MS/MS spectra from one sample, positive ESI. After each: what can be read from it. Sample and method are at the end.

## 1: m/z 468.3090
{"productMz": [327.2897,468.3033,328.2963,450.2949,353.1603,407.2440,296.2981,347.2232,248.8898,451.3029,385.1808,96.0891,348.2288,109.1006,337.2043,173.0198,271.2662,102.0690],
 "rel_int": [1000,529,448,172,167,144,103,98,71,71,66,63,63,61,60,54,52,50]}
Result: [M+H]+ of LPE 17:0, C22H46NO7P (rule-based lipid annotation). Branching and the place of the chain on the backbone are not determined. Retention time: 6.0 min.

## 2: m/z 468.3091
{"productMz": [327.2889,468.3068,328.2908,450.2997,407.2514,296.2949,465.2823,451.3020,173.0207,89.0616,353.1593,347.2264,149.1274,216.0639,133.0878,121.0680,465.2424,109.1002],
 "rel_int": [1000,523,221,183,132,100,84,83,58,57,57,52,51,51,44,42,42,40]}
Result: Lipid: LPE 17:0 (C22H46NO7P, [M+H]+). Retention time: 6.1 min.

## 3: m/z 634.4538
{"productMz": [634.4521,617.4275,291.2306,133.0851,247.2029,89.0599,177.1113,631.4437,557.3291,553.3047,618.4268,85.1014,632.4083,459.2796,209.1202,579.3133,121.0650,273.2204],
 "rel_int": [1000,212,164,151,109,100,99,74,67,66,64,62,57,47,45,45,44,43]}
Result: The ion is C33H64NO10+. (p = 1.00). Retention time: 6.4 min.

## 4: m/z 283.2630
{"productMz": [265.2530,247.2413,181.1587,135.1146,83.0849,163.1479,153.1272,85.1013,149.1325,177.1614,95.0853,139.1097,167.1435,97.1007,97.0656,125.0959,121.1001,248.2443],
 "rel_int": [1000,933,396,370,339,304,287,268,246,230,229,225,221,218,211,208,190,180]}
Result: The ion is C18H35O2+. (p = 1.00). Retention time: 6.4 min.

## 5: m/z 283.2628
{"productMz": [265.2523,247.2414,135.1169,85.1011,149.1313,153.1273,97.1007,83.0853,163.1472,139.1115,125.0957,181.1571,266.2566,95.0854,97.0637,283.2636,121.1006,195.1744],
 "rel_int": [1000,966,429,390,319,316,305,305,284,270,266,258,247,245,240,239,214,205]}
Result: The ion is C18H35O2+. (p = 1.00). Retention time: 6.4 min.

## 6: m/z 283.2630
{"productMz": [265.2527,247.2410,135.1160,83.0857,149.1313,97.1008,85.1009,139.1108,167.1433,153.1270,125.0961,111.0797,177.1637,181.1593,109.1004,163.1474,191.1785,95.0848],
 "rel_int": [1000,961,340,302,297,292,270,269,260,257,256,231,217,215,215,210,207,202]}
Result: The ion is C18H35O2+. (p = 1.00). Retention time: 6.4 min.

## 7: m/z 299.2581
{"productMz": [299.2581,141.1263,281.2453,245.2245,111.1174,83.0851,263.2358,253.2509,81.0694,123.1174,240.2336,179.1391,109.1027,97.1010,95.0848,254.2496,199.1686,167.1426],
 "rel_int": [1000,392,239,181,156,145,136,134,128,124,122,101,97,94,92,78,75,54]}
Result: The ion is C18H35O3+. (p = 1.00). Retention time: 6.6 min.

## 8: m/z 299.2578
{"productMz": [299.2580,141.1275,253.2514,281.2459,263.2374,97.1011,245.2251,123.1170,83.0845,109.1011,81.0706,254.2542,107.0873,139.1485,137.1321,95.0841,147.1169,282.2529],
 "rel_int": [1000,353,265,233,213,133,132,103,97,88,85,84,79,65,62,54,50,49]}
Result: The ion is C18H35O3+. (p = 1.00). Retention time: 6.6 min.

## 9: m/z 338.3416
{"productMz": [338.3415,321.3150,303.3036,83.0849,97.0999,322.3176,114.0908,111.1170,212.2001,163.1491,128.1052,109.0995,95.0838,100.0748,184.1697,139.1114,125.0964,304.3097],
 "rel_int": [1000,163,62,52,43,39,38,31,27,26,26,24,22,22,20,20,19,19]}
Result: Ion C22H44NO+, likely [M+H]+ of C22H43NO; structure open. Class: Fatty Acyls. (p = 0.97). Retention time: 8.3 min.

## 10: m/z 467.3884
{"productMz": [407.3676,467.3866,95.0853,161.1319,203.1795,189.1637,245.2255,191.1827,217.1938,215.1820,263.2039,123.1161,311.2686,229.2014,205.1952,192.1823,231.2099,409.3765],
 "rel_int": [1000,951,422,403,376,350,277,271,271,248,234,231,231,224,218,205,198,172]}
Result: The ion is C32H51O2+. Class: Prenol lipids. (p = 0.99). Retention time: 8.9 min.
Structure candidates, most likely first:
- 0.14 CC(=O)OC1CCC2(C)C(CCC3(C)C2CCC2C4C5OCC4(CCC5(C)C)CCC23C)C1(C)C as [M+H-H2O]+
- 0.06 C=C(C)C1CCC2(C)CCC3(C)C(=C12)CCC1C2(C)CCC(OC(C)=O)C(C)(C)C2CCC13C as [M+H]+
- 0.80 not listed

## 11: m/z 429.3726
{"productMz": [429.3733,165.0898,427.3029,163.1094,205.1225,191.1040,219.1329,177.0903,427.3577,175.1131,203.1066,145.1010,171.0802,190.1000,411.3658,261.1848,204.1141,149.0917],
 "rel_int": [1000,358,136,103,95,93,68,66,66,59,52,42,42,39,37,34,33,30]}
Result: The ion is C29H49O2+. (p = 0.99). Retention time: 9.1 min.

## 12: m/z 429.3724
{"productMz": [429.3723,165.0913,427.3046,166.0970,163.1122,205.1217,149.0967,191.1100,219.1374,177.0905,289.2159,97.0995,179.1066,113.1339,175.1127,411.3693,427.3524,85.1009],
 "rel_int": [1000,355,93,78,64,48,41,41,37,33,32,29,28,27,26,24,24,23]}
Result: The ion is C29H49O2+. (p = 0.99). Retention time: 9.1 min.

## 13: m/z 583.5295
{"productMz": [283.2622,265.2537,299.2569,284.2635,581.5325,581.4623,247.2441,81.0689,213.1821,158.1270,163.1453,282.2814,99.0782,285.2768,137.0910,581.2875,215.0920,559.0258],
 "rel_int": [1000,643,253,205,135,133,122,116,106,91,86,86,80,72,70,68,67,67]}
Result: The ion is C36H71O5+. (p = 0.95). Retention time: 9.5 min.
Structure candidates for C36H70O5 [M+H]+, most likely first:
- 0.13 12-(7-hydroxyoctadecanoyloxy)octadecanoic acid, CCCCCCCCCCCC(O)CCCCCC(=O)OC(CCCCCC)CCCCCCCCCCC(=O)O
- 0.11 12-(12-hydroxyoctadecanoyloxy)octadecanoic acid, CCCCCCC(O)CCCCCCCCCCC(=O)OC(CCCCCC)CCCCCCCCCCC(=O)O
- 0.76 not listed

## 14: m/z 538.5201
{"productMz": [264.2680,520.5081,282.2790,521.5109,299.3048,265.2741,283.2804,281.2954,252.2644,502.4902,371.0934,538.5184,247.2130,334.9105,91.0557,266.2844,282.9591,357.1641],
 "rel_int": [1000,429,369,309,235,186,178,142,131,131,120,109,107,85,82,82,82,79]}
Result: Fragments are those of a ceramide. Mass fits Cer 18:1;O2/16:0, C34H67NO3, as [M+H]+. Retention time: 9.9 min.

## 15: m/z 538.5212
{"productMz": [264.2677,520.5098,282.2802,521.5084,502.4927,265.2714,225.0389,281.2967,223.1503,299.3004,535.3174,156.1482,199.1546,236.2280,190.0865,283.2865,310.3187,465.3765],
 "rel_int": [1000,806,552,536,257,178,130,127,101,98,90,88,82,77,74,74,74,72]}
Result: Head-group and chain ions give ceramide: Cer 18:1;O2/16:0, C34H67NO3, [M+H]+. Double-bond positions are not determined. Retention time: 9.9 min.

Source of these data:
Organism or sample type: Homo sapiens
Acquired on: maXis impact HD
Run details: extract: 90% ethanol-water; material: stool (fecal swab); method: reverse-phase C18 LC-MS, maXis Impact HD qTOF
Study: American Gut Phase 1 - Metabolomics
Repository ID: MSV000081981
